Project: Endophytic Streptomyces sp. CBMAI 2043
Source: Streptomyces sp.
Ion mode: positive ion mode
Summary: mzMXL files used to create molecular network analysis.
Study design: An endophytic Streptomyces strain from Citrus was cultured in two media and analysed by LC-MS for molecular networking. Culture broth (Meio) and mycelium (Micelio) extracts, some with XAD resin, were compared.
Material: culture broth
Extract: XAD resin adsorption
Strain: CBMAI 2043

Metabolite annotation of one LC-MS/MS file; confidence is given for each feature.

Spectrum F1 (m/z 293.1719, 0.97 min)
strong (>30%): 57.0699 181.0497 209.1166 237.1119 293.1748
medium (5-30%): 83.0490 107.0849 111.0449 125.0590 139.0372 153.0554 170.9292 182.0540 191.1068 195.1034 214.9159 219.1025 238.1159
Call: Ion C17H25O4+; neutral C17H24O4, RDBE 6; structure open.
Fragment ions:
- 57.0699: C4H9+
- 83.0490: C5H7O+
- 107.0849: C8H11+
- 111.0449: C6H7O2+
- 125.0590: C7H9O2+
- 153.0554: C8H9O3+
- 181.0497: C9H9O4+
- 191.1068: C12H15O2+
- 209.1166: C12H17O3+ (loss of C5H8O)
- 219.1025: C13H15O3+ (loss of C4H10O)
- 237.1119: C13H17O4+ (loss of C4H8)
- 293.1748: C17H25O4+ precursor

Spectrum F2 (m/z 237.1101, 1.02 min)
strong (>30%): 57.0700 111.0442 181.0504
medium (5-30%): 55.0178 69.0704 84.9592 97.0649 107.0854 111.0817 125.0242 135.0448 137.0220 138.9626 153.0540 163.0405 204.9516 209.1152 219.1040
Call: Ion formula C13H17O4+; adduct and structure open.
Fragment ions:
- 55.0178: C3H3O+
- 57.0700: C4H9+
- 69.0704: C5H9+
- 97.0649: C6H9O+
- 107.0854: C8H11+
- 111.0442: C6H7O2+
- 125.0242: C6H5O3+
- 135.0448: C8H7O2+
- 153.0540: C8H9O3+ (loss of C5H8O)
- 181.0504: C9H9O4+ (loss of C4H8)

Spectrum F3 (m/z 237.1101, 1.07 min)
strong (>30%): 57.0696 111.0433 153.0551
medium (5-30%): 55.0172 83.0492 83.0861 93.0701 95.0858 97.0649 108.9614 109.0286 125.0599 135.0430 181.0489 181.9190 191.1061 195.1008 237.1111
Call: Likely formula C13H16O4 ([M+H]+, ion C13H17O4+).
Fragment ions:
- 55.0172: C3H3O+
- 57.0696: C4H9+
- 83.0492: C5H7O+
- 83.0861: C6H11+
- 93.0701: C7H9+
- 95.0858: C7H11+
- 97.0649: C6H9O+
- 109.0286: C6H5O2+
- 111.0433: C6H7O2+
- 125.0599: C7H9O2+
- 153.0551: C8H9O3+ (loss of C5H8O)
- 181.0489: C9H9O4+ (loss of C4H8)
- 191.1061: C12H15O2+ (loss of CH2O2)
- 195.1008: C11H15O3+ (loss of C2H2O)
- 237.1111: C13H17O4+ precursor

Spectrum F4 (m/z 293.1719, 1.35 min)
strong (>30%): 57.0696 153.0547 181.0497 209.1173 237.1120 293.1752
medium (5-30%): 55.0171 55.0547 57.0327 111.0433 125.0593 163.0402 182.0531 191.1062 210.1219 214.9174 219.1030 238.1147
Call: Level 4: C17H24O4 | [M+H]+.
Fragment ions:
- 55.0171: C3H3O+
- 55.0547: C4H7+
- 57.0327: C3H5O+
- 57.0696: C4H9+
- 111.0433: C6H7O2+
- 125.0593: C7H9O2+
- 153.0547: C8H9O3+
- 181.0497: C9H9O4+
- 191.1062: C12H15O2+
- 209.1173: C12H17O3+ (loss of C5H8O)
- 237.1120: C13H17O4+ (loss of C4H8)
- 293.1752: C17H25O4+ precursor

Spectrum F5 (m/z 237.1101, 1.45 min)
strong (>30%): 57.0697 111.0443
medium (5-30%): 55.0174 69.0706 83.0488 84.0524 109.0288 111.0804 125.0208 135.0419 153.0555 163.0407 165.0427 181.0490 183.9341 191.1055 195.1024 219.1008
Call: Ion formula C13H17O4+; adduct and structure open.
Fragment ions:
- 55.0174: C3H3O+
- 57.0697: C4H9+
- 69.0706: C5H9+
- 83.0488: C5H7O+
- 109.0288: C6H5O2+
- 111.0443: C6H7O2+
- 111.0804: C7H11O+
- 153.0555: C8H9O3+ (loss of C5H8O)
- 181.0490: C9H9O4+ (loss of C4H8)
- 195.1024: C11H15O3+ (loss of C2H2O)
- 219.1008: C13H15O3+ (loss of H2O)

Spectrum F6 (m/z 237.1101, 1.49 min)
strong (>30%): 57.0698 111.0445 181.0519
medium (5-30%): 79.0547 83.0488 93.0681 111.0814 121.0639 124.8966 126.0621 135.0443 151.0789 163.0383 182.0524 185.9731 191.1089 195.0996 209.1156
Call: Ion formula C13H17O4+; adduct and structure open.
Fragment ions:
- 57.0698: C4H9+
- 79.0547: C6H7+
- 83.0488: C5H7O+
- 111.0445: C6H7O2+
- 111.0814: C7H11O+
- 121.0639: C8H9O+
- 135.0443: C8H7O2+
- 163.0383: C9H7O3+ (loss of C4H10O)

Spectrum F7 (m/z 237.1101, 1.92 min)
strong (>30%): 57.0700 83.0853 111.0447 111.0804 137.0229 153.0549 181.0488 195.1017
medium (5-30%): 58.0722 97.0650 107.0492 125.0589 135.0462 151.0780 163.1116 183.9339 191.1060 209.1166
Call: Ion formula C13H17O4+; adduct and structure open.
Fragment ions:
- 57.0700: C4H9+
- 83.0853: C6H11+
- 97.0650: C6H9O+
- 107.0492: C7H7O+
- 111.0447: C6H7O2+
- 111.0804: C7H11O+
- 125.0589: C7H9O2+
- 137.0229: C7H5O3+
- 153.0549: C8H9O3+ (loss of C5H8O)
- 163.1116: C11H15O+ (loss of C2H2O3)
- 181.0488: C9H9O4+ (loss of C4H8)
- 191.1060: C12H15O2+ (loss of CH2O2)
- 195.1017: C11H15O3+ (loss of C2H2O)
- 209.1166: C12H17O3+ (loss of CO)

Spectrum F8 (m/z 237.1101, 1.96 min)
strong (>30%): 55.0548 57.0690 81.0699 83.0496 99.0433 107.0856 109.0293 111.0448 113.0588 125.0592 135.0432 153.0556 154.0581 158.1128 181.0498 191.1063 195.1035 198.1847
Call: Ion formula C13H17O4+; adduct and structure open.
Fragment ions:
- 55.0548: C4H7+
- 57.0690: C4H9+
- 81.0699: C6H9+
- 83.0496: C5H7O+
- 99.0433: C5H7O2+
- 107.0856: C8H11+
- 109.0293: C6H5O2+
- 111.0448: C6H7O2+
- 113.0588: C6H9O2+
- 125.0592: C7H9O2+
- 135.0432: C8H7O2+
- 153.0556: C8H9O3+ (loss of C5H8O)
- 181.0498: C9H9O4+ (loss of C4H8)
- 191.1063: C12H15O2+ (loss of CH2O2)
Possible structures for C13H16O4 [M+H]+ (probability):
- 20% COc1cc2c(cc1OC)C(=O)CC(C)(C)O2
- 7% CC1(C)CC(=O)C2=C(C1)OC1(C)OC(=O)CC21
- 73% none of these

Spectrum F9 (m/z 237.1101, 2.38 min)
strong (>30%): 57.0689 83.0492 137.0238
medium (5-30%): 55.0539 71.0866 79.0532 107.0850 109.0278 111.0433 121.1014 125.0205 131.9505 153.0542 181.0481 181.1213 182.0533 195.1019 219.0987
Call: Ion formula C13H17O4+; adduct and structure open.
Fragment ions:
- 55.0539: C4H7+
- 57.0689: C4H9+
- 83.0492: C5H7O+
- 107.0850: C8H11+
- 109.0278: C6H5O2+
- 111.0433: C6H7O2+
- 121.1014: C9H13+
- 137.0238: C7H5O3+
- 153.0542: C8H9O3+ (loss of C5H8O)
- 195.1019: C11H15O3+ (loss of C2H2O)
Possible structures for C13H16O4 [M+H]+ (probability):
- 18% COc1cc2c(cc1OC)C(=O)CC(C)(C)O2
- 82% none of these

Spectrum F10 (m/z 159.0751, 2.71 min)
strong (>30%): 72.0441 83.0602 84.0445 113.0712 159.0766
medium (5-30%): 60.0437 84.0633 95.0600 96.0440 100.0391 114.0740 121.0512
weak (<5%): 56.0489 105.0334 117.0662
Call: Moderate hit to 5-hydroxyectoine, CC1=NC(C(=O)O)C(O)CN1; C6H10N2O3 as [M+H]+. The formula is firmer than the structure. Compound class: Carboxylic acids and derivatives.
Fragment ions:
- 56.0489: C3H6N+
- 60.0437: C2H6NO+ (loss of C4H5NO2)
- 72.0441: C3H6NO+ (loss of C3H5NO2)
- 83.0602: C4H7N2+ (loss of C2H4O3)
- 84.0445: C4H6NO+ (loss of C2H5NO2)
- 95.0600: C5H7N2+ (loss of CH2O2 + H2O)
- 96.0440: C5H6NO+ (loss of CH5NO2)
- 100.0391: C4H6NO2+ (loss of C2H5NO)
- 113.0712: C5H9N2O+ (loss of CH2O2)
- 117.0662: C4H9N2O2+ (loss of C2H2O)
- 159.0766: C6H11N2O3+ precursor

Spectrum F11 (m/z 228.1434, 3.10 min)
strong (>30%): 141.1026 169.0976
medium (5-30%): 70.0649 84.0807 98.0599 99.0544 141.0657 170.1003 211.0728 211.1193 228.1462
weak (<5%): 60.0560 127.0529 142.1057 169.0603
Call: Likely formula C9H17N5O2 ([M+H]+, ion C9H18N5O2+). Likely class: Carboxylic acids and derivatives.
Fragment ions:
- 70.0649: C4H8N+
- 84.0807: C5H10N+
- 98.0599: C5H8NO+
- 141.0657: C6H9N2O2+ (loss of C3H9N3)
- 141.1026: C7H13N2O+ (loss of C2H5N3O)
- 169.0976: C8H13N2O2+ (loss of CH5N3)
- 211.1193: C9H15N4O2+ (loss of NH3)
- 228.1462: C9H18N5O2+ precursor
Possible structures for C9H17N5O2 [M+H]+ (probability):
- 15% CC1NC(=O)C(CCCNC(=N)N)NC1=O (in silico)
- 85% none of these

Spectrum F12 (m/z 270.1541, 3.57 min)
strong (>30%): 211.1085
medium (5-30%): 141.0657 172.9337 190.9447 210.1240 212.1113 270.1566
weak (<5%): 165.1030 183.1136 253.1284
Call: Likely formula C11H19N5O3 ([M+H]+, ion C11H20N5O3+). Likely class: Carboxylic acids and derivatives.
Fragment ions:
- 141.0657: C6H9N2O2+
- 183.1136: C9H15N2O2+ (loss of C2H5N3O)
- 210.1240: C10H16N3O2+ (loss of CH4N2O)
- 211.1085: C10H15N2O3+ (loss of CH5N3)
- 253.1284: C11H17N4O3+ (loss of NH3)
- 270.1566: C11H20N5O3+ precursor
Possible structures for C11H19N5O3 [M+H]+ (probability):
- 15% N=C(N)NCCCC1NC(=O)C2CC(O)CN2C1=O (in silico)
- 3% NC(N)=NCCCC1NC2CCC(C(=O)O)N2C1=O (in silico)
- 82% none of these

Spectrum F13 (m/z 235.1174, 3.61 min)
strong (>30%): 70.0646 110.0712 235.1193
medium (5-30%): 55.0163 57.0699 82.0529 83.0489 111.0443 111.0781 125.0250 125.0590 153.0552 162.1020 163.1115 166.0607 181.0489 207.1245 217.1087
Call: Cyclo(his-pro), O=C1C(Cc2cnc[nH]2)N=C(O)C2CCCN12; C11H14N4O2, [M+H]+. No standard was run. Likely class: Carboxylic acids and derivatives.
Fragment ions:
- 57.0699: C4H9+
- 70.0646: C4H8N+ pyrrolinium (proline/pyrrolidine immonium)
- 83.0489: C5H7O+
- 110.0712: C5H8N3+ histidine immonium
- 111.0443: C6H7O2+
- 125.0590: C7H9O2+
- 162.1020: C9H12N3+ (loss of C2H3NO2)
- 166.0607: C7H8N3O2+ (loss of C4H7N)
- 207.1245: C10H15N4O+ (loss of CO)
- 217.1087: C11H13N4O+ (loss of H2O)
- 235.1193: C11H15N4O2+ precursor
Possible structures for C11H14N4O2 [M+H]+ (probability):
- 100% Cyclo(his-pro), O=C1C(Cc2cnc[nH]2)N=C(O)C2CCCN12
- 0% none of these

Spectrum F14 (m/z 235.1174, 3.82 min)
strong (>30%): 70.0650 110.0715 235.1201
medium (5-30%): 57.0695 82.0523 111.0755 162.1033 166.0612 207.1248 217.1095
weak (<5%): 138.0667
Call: Ion formula C11H15N4O2+; adduct and structure open. Likely class: Carboxylic acids and derivatives.
Fragment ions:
- 57.0695: C4H9+
- 70.0650: C4H8N+
- 110.0715: C5H8N3+
- 162.1033: C9H12N3+ (loss of C2H3NO2)
- 166.0612: C7H8N3O2+ (loss of C4H7N)
- 207.1248: C10H15N4O+ (loss of CO)
- 217.1095: C11H13N4O+ (loss of H2O)
- 235.1201: C11H15N4O2+ precursor

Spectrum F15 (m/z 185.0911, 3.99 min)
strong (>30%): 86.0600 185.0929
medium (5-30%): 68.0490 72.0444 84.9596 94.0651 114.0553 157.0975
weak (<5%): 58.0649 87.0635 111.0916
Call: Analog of cyclo(L-Leu-L-4-Hyp) (CC(C)CC1NC(=O)C2CC(O)CN2C1=O); mass difference -42.0470, -C3H6. So [M+H]+ of C8H12N2O3. Treat the relationship as a lead only.
Fragment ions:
- 58.0649: C3H8N+
- 68.0490: C4H6N+
- 72.0444: C3H6NO+
- 86.0600: C4H8NO+ (loss of C4H5NO2)
- 94.0651: C6H8N+ (loss of C2H5NO3)
- 111.0916: C6H11N2+ (loss of C2H2O3)
- 114.0553: C5H8NO2+ (loss of C3H5NO)
- 157.0975: C7H13N2O2+ (loss of CO)
- 185.0929: C8H13N2O3+ precursor

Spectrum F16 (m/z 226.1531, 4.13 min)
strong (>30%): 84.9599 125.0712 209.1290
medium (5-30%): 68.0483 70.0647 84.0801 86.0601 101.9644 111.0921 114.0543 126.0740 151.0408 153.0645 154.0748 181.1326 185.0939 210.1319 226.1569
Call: Ion formula C11H20N3O2+; adduct and structure open.
Fragment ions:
- 70.0647: C4H8N+
- 84.0801: C5H10N+
- 86.0601: C4H8NO+
- 111.0921: C6H11N2+
- 114.0543: C5H8NO2+
- 125.0712: C6H9N2O+
- 209.1290: C11H17N2O2+ (loss of NH3)
- 226.1569: C11H20N3O2+ precursor

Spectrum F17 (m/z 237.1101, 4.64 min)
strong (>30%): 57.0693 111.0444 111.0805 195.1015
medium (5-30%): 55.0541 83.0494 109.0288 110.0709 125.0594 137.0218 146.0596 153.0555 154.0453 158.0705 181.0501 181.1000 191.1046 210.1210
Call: Ion formula C13H17O4+; adduct and structure open.
Fragment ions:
- 55.0541: C4H7+
- 57.0693: C4H9+
- 83.0494: C5H7O+
- 109.0288: C6H5O2+
- 111.0444: C6H7O2+
- 111.0805: C7H11O+
- 125.0594: C7H9O2+
- 153.0555: C8H9O3+ (loss of C5H8O)
- 181.0501: C9H9O4+ (loss of C4H8)
- 195.1015: C11H15O3+ (loss of C2H2O)

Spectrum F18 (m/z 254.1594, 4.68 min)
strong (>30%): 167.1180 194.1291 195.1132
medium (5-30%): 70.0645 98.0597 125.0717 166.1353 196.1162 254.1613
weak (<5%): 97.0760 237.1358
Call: Likely formula C11H19N5O2 ([M+H]+, ion C11H20N5O2+).
Fragment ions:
- 70.0645: C4H8N+
- 98.0597: C5H8NO+
- 125.0717: C6H9N2O+
- 167.1180: C9H15N2O+ (loss of C2H5N3O)
- 194.1291: C10H16N3O+ (loss of CH4N2O)
- 195.1132: C10H15N2O2+ (loss of CH5N3)
- 254.1613: C11H20N5O2+ precursor
Possible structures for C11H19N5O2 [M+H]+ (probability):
- 36% Verpacamide A, NC(N)=NCCCC1NC(=O)C2CCCN2C1=O
- 64% none of these

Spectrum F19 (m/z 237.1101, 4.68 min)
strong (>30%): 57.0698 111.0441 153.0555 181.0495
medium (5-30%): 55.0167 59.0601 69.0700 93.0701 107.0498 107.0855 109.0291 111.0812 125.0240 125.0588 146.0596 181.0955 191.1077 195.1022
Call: Ion formula C13H17O4+; adduct and structure open.
Fragment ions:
- 57.0698: C4H9+
- 69.0700: C5H9+
- 93.0701: C7H9+
- 107.0498: C7H7O+
- 107.0855: C8H11+
- 109.0291: C6H5O2+
- 111.0441: C6H7O2+
- 111.0812: C7H11O+
- 125.0240: C6H5O3+
- 125.0588: C7H9O2+
- 153.0555: C8H9O3+ (loss of C5H8O)
- 181.0495: C9H9O4+ (loss of C4H8)
- 191.1077: C12H15O2+ (loss of CH2O2)
- 195.1022: C11H15O3+ (loss of C2H2O)

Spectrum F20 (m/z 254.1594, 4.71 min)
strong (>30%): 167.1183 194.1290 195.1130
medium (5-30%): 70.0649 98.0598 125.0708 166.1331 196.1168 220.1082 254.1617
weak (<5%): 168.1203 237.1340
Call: Likely formula C11H19N5O2 ([M+H]+, ion C11H20N5O2+). Likely class: Carboxylic acids and derivatives.
Fragment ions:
- 70.0649: C4H8N+
- 98.0598: C5H8NO+
- 125.0708: C6H9N2O+
- 166.1331: C9H16N3+ (loss of C2H4N2O2)
- 167.1183: C9H15N2O+ (loss of C2H5N3O)
- 194.1290: C10H16N3O+ (loss of CH4N2O)
- 195.1130: C10H15N2O2+ (loss of CH5N3)
- 237.1340: C11H17N4O2+ (loss of NH3)
- 254.1617: C11H20N5O2+ precursor
Possible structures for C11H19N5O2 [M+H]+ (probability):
- 35% Verpacamide A, NC(N)=NCCCC1NC(=O)C2CCCN2C1=O
- 65% none of these

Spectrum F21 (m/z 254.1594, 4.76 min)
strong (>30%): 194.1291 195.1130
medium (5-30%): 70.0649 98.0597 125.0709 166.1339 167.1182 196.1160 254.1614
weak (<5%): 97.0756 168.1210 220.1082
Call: Likely formula C11H19N5O2 ([M+H]+, ion C11H20N5O2+). Likely class: Carboxylic acids and derivatives.
Fragment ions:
- 70.0649: C4H8N+
- 98.0597: C5H8NO+
- 125.0709: C6H9N2O+
- 166.1339: C9H16N3+ (loss of C2H4N2O2)
- 167.1182: C9H15N2O+ (loss of C2H5N3O)
- 194.1291: C10H16N3O+ (loss of CH4N2O)
- 195.1130: C10H15N2O2+ (loss of CH5N3)
- 254.1614: C11H20N5O2+ precursor
Possible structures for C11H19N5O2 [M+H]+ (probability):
- 35% Verpacamide A, NC(N)=NCCCC1NC(=O)C2CCCN2C1=O
- 65% none of these

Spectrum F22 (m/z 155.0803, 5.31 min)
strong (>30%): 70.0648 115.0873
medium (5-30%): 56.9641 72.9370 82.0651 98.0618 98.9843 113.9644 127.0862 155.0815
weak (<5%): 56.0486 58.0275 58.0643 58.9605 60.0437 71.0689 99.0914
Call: Ion formula C7H11N2O2+; adduct and structure open. Likely class: Carboxylic acids and derivatives.
Fragment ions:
- 58.0643: C3H8N+ (loss of C4H3NO2)
- 70.0648: C4H8N+ (loss of C3H3NO2)
- 82.0651: C5H8N+ (loss of C2H3NO2)
- 127.0862: C6H11N2O+ (loss of CO)
- 155.0815: C7H11N2O2+ precursor
Possible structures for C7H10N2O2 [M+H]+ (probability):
- 34% Cyclo-prolylglycine, O=C1NCC(=O)N2CCCC12
- 5% 3-prop-2-enylpiperazine-2,5-dione, C=CCC1NC(=O)CNC1=O
- 3% 3-propan-2-ylidenepiperazine-2,5-dione, CC(C)=C1NC(=O)CNC1=O
- 58% none of these

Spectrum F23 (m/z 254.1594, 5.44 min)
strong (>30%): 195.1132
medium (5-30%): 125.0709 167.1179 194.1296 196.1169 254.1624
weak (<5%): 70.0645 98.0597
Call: Likely formula C11H19N5O2 ([M+H]+, ion C11H20N5O2+). Likely class: Carboxylic acids and derivatives.
Fragment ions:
- 98.0597: C5H8NO+
- 125.0709: C6H9N2O+
- 167.1179: C9H15N2O+ (loss of C2H5N3O)
- 194.1296: C10H16N3O+ (loss of CH4N2O)
- 195.1132: C10H15N2O2+ (loss of CH5N3)
- 254.1624: C11H20N5O2+ precursor
Possible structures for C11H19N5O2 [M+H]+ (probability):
- 51% Verpacamide A, NC(N)=NCCCC1NC(=O)C2CCCN2C1=O
- 49% none of these

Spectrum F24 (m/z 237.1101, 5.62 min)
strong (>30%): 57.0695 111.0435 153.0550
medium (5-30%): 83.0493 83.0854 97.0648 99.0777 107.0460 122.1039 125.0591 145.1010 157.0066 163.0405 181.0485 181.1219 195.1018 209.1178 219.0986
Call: Ion formula C13H17O4+; adduct and structure open.
Fragment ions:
- 57.0695: C4H9+
- 83.0493: C5H7O+
- 83.0854: C6H11+
- 97.0648: C6H9O+
- 111.0435: C6H7O2+
- 125.0591: C7H9O2+
- 145.1010: C11H13+ (loss of C2H4O4)
- 153.0550: C8H9O3+ (loss of C5H8O)
- 181.1219: C11H17O2+ (loss of C2O2)
- 195.1018: C11H15O3+ (loss of C2H2O)
- 209.1178: C12H17O3+ (loss of CO)

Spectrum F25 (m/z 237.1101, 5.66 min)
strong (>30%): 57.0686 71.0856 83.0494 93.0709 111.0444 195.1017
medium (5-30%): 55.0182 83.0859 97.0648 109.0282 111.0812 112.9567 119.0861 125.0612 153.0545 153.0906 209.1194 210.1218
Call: Ion formula C13H17O4+; adduct and structure open.
Fragment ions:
- 55.0182: C3H3O+
- 71.0856: C5H11+
- 83.0494: C5H7O+
- 83.0859: C6H11+
- 93.0709: C7H9+
- 97.0648: C6H9O+
- 109.0282: C6H5O2+
- 111.0444: C6H7O2+
- 111.0812: C7H11O+
- 119.0861: C9H11+
- 153.0545: C8H9O3+ (loss of C5H8O)
- 153.0906: C9H13O2+ (loss of C4H4O2)
- 195.1017: C11H15O3+ (loss of C2H2O)

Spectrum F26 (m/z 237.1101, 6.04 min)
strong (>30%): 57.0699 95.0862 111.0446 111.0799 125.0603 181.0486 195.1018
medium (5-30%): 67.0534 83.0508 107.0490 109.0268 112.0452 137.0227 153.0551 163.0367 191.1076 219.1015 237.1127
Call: Ion formula C13H17O4+; adduct and structure open.
Fragment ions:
- 57.0699: C4H9+
- 67.0534: C5H7+
- 95.0862: C7H11+
- 107.0490: C7H7O+
- 111.0446: C6H7O2+
- 111.0799: C7H11O+
- 125.0603: C7H9O2+
- 137.0227: C7H5O3+
- 153.0551: C8H9O3+ (loss of C5H8O)
- 191.1076: C12H15O2+ (loss of CH2O2)
- 195.1018: C11H15O3+ (loss of C2H2O)
- 219.1015: C13H15O3+ (loss of H2O)
- 237.1127: C13H17O4+ precursor
Possible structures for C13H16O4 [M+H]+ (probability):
- 18% COc1cc2c(cc1OC)C(=O)CC(C)(C)O2
- 3% CC(=O)c1cc(O)c(O)c(C(=O)CC(C)C)c1 (in silico)
- 79% none of these

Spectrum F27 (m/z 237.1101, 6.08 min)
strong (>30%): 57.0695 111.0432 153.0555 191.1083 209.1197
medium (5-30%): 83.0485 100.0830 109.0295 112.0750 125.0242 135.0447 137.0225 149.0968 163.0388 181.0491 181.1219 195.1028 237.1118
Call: Ion formula C13H17O4+; adduct and structure open.
Fragment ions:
- 57.0695: C4H9+
- 83.0485: C5H7O+
- 111.0432: C6H7O2+
- 125.0242: C6H5O3+
- 135.0447: C8H7O2+
- 137.0225: C7H5O3+
- 149.0968: C10H13O+ (loss of C3H4O3)
- 153.0555: C8H9O3+ (loss of C5H8O)
- 163.0388: C9H7O3+ (loss of C4H10O)
- 181.0491: C9H9O4+ (loss of C4H8)
- 181.1219: C11H17O2+ (loss of C2O2)
- 237.1118: C13H17O4+ precursor

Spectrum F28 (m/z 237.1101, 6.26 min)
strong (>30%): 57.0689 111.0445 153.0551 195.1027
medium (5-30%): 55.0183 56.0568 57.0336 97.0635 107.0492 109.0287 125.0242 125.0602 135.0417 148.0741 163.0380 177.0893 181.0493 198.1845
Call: Ion formula C13H17O4+; adduct and structure open.
Fragment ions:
- 55.0183: C3H3O+
- 57.0336: C3H5O+
- 57.0689: C4H9+
- 107.0492: C7H7O+
- 109.0287: C6H5O2+
- 111.0445: C6H7O2+
- 125.0242: C6H5O3+
- 125.0602: C7H9O2+
- 153.0551: C8H9O3+ (loss of C5H8O)
- 181.0493: C9H9O4+ (loss of C4H8)
- 195.1027: C11H15O3+ (loss of C2H2O)

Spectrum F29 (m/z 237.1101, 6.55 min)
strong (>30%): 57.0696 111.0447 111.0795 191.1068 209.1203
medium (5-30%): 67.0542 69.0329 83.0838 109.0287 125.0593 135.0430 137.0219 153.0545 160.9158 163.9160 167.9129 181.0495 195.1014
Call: Ion formula C13H17O4+; adduct and structure open.
Fragment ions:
- 57.0696: C4H9+
- 67.0542: C5H7+
- 69.0329: C4H5O+
- 109.0287: C6H5O2+
- 111.0447: C6H7O2+
- 111.0795: C7H11O+
- 125.0593: C7H9O2+
- 153.0545: C8H9O3+ (loss of C5H8O)
- 181.0495: C9H9O4+ (loss of C4H8)
- 191.1068: C12H15O2+ (loss of CH2O2)
- 195.1014: C11H15O3+ (loss of C2H2O)
